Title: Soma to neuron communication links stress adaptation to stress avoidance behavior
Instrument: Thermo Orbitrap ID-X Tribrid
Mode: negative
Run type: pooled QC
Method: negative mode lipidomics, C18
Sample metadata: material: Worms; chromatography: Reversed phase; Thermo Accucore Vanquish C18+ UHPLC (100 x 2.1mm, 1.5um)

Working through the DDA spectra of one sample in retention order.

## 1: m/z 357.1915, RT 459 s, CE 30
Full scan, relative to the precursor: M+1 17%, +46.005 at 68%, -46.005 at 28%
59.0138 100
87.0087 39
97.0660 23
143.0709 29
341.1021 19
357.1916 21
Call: Composition C18H29O7-; not identified further.
Peak formulas, by exact mass: 357.1916 C18H29O7- precursor; 143.0709 C7H11O3-; 97.0660 C6H9O-; 87.0087 C3H3O3-; 59.0138 C2H3O2-

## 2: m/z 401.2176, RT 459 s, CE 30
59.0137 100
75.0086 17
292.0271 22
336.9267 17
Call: Composition C20H33O8-; not identified further.
Peak formulas, by exact mass: 75.0086 C2H3O3-; 59.0137 C2H3O2-

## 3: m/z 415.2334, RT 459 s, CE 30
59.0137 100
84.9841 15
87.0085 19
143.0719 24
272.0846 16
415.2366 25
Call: Composition C21H35O8-; not identified further.
Peak formulas, by exact mass: 415.2366 C21H35O8- precursor; 143.0719 C7H11O3-; 87.0085 C3H3O3-; 59.0137 C2H3O2-

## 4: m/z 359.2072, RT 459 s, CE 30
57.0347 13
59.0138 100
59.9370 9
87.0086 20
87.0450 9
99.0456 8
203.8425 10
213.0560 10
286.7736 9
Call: Composition C18H31O7-; not identified further.
Peak formulas, by exact mass: 99.0456 C5H7O2-; 87.0450 C4H7O2-; 87.0086 C3H3O3-; 59.0138 C2H3O2-; 57.0347 C3H5O-

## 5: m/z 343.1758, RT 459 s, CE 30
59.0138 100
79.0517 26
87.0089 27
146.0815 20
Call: Composition C17H27O7-; not identified further.
Peak formulas, by exact mass: 87.0089 C3H3O3-; 59.0138 C2H3O2-

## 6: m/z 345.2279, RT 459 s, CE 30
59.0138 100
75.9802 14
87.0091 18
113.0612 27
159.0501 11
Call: Composition C18H33O6-; not identified further.
Peak formulas, by exact mass: 113.0612 C6H9O2-; 87.0091 C3H3O3-; 59.0138 C2H3O2-

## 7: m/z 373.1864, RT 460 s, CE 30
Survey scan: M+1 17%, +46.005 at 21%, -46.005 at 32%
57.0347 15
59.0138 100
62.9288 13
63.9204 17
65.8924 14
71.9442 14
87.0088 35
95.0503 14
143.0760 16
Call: Composition C18H29O8-; not identified further.
Peak formulas, by exact mass: 95.0503 C6H7O-; 87.0088 C3H3O3-; 59.0138 C2H3O2-; 57.0347 C3H5O-

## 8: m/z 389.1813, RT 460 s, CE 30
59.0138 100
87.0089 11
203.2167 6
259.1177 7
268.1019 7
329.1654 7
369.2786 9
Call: Composition C18H29O9-; not identified further.
Peak formulas, by exact mass: 259.1177 C12H19O6-; 87.0089 C3H3O3-; 59.0138 C2H3O2-

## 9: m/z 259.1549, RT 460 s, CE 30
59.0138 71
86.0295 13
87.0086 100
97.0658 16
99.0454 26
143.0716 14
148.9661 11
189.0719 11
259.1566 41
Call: Composition C13H23O5-; not identified further.
Peak formulas, by exact mass: 259.1566 C13H23O5- precursor; 143.0716 C7H11O3-; 99.0454 C5H7O2-; 97.0658 C6H9O-; 87.0086 C3H3O3-; 59.0138 C2H3O2-

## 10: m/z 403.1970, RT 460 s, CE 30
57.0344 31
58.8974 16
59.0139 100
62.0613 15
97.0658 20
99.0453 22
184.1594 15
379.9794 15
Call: Composition C19H31O9-; not identified further.
Peak formulas, by exact mass: 99.0453 C5H7O2-; 97.0658 C6H9O-; 59.0139 C2H3O2-; 57.0344 C3H5O-

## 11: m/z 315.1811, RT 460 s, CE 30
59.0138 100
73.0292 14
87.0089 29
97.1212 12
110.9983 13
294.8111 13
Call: Composition C16H27O6-; not identified further.
Peak formulas, by exact mass: 87.0089 C3H3O3-; 73.0292 C3H5O2-; 59.0138 C2H3O2-

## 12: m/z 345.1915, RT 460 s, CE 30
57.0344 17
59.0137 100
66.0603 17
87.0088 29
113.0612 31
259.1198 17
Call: Composition C17H29O7-; not identified further.
Peak formulas, by exact mass: 113.0612 C6H9O2-; 87.0088 C3H3O3-; 59.0137 C2H3O2-; 57.0344 C3H5O-

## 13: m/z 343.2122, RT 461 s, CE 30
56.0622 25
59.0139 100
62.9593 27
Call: Composition C18H31O6-; not identified further.
Peak formulas, by exact mass: 59.0139 C2H3O2-

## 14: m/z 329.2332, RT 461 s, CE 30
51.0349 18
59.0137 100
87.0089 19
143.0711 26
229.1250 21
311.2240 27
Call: Composition C18H33O5-; not identified further.
Peak formulas, by exact mass: 143.0711 C7H11O3-; 87.0089 C3H3O3-; 59.0137 C2H3O2-

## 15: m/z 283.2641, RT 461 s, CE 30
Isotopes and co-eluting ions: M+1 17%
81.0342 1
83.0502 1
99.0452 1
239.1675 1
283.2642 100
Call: C18H35O2-; most likely C18H36O2 as [M-H]-. No structure assigned.
Peak formulas, by exact mass: 283.2642 C18H35O2- precursor; 99.0452 C5H7O2-; 83.0502 C5H7O-; 81.0342 C5H5O-

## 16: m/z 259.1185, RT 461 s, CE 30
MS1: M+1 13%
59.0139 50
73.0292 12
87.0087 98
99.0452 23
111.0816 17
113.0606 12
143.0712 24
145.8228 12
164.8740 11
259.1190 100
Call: Composition C12H19O6-; not identified further.
Peak formulas, by exact mass: 259.1190 C12H19O6- precursor; 143.0712 C7H11O3-; 113.0606 C6H9O2-; 111.0816 C7H11O-; 99.0452 C5H7O2-; 87.0087 C3H3O3-; 73.0292 C3H5O2-; 59.0139 C2H3O2-

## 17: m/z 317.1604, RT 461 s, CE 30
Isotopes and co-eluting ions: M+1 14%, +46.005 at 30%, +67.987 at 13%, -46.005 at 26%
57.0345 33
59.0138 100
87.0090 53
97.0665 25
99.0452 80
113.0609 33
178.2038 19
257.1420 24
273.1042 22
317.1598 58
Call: Composition C15H25O7-; not identified further.
Peak formulas, by exact mass: 317.1598 C15H25O7- precursor; 113.0609 C6H9O2-; 99.0452 C5H7O2-; 97.0665 C6H9O-; 87.0090 C3H3O3-; 59.0138 C2H3O2-; 57.0345 C3H5O-

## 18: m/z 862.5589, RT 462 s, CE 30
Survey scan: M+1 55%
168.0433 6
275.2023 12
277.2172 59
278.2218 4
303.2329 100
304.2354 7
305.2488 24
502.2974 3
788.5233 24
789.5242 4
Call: phosphatidylcholine; PC 18:3_20:4; C46H78NO8P; [M+CH3COO]-.
Peak formulas, by exact mass: 788.5233 C45H75NO8P- loss of C3H6O2; 305.2488 C20H33O2-; 303.2329 C20H31O2-; 277.2172 C18H29O2-; 275.2023 C18H27O2-; 168.0433 C4H11NO4P-

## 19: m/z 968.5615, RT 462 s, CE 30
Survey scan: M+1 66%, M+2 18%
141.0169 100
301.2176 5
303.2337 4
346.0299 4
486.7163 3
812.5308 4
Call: No annotation.

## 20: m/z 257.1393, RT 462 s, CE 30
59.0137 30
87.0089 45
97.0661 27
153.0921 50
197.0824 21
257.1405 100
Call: Composition C13H21O5-; not identified further.
Peak formulas, by exact mass: 257.1405 C13H21O5- precursor; 197.0824 C10H13O4- loss of C3H8O; 153.0921 C9H13O2-; 97.0661 C6H9O-; 87.0089 C3H3O3-; 59.0137 C2H3O2-

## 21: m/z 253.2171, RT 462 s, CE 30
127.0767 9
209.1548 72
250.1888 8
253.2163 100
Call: Composition C16H29O2-; not identified further. Possibly formed in the source.
Peak formulas, by exact mass: 253.2163 C16H29O2- precursor; 209.1548 C13H21O2- loss of C3H8; 127.0767 C7H11O2-

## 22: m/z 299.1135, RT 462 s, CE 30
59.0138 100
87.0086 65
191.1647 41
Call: Composition C14H19O7-; not identified further.
Peak formulas, by exact mass: 87.0086 C3H3O3-; 59.0138 C2H3O2-

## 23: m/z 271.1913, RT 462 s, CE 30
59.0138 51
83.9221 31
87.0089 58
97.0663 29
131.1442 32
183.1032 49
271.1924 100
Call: Composition C15H27O4-; not identified further.
Peak formulas, by exact mass: 271.1924 C15H27O4- precursor; 183.1032 C10H15O3- loss of C5H12O; 131.1442 C8H19O-; 97.0663 C6H9O-; 87.0089 C3H3O3-; 59.0138 C2H3O2-

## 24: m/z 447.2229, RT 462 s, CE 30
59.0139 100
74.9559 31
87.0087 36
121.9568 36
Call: Composition C21H35O10-; not identified further.
Peak formulas, by exact mass: 87.0087 C3H3O3-; 59.0139 C2H3O2-

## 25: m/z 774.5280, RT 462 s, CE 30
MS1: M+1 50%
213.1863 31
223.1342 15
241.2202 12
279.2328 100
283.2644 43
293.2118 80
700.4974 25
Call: Composition C41H77NO10P-; not identified further.
Peak formulas, by exact mass: 293.2118 C18H29O3-; 283.2644 C18H35O2-; 279.2328 C18H31O2-; 223.1342 C13H19O3-; 213.1863 C13H25O2-

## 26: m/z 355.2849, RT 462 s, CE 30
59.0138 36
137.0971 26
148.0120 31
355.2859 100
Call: Composition C21H39O4-; not identified further.
Peak formulas, by exact mass: 355.2859 C21H39O4- precursor; 137.0971 C9H13O-; 59.0138 C2H3O2-

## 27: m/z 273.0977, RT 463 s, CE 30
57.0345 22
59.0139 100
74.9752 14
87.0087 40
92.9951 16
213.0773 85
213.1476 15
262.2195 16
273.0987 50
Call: Composition C12H17O7-; not identified further.
Peak formulas, by exact mass: 273.0987 C12H17O7- precursor; 213.0773 C10H13O5- loss of C2H4O2; 87.0087 C3H3O3-; 59.0139 C2H3O2-; 57.0345 C3H5O-

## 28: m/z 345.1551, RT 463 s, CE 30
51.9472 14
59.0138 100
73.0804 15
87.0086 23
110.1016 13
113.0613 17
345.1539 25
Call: Composition C16H25O8-; not identified further.
Peak formulas, by exact mass: 345.1539 C16H25O8- precursor; 113.0613 C6H9O2-; 87.0086 C3H3O3-; 59.0138 C2H3O2-

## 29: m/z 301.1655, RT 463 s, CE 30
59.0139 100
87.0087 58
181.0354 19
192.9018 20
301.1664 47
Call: Composition C15H25O6-; not identified further.
Peak formulas, by exact mass: 301.1664 C15H25O6- precursor; 87.0087 C3H3O3-; 59.0139 C2H3O2-

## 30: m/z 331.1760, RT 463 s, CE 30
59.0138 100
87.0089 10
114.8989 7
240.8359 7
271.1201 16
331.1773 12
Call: Composition C16H27O7-; not identified further.
Peak formulas, by exact mass: 331.1773 C16H27O7- precursor; 87.0089 C3H3O3-; 59.0138 C2H3O2-
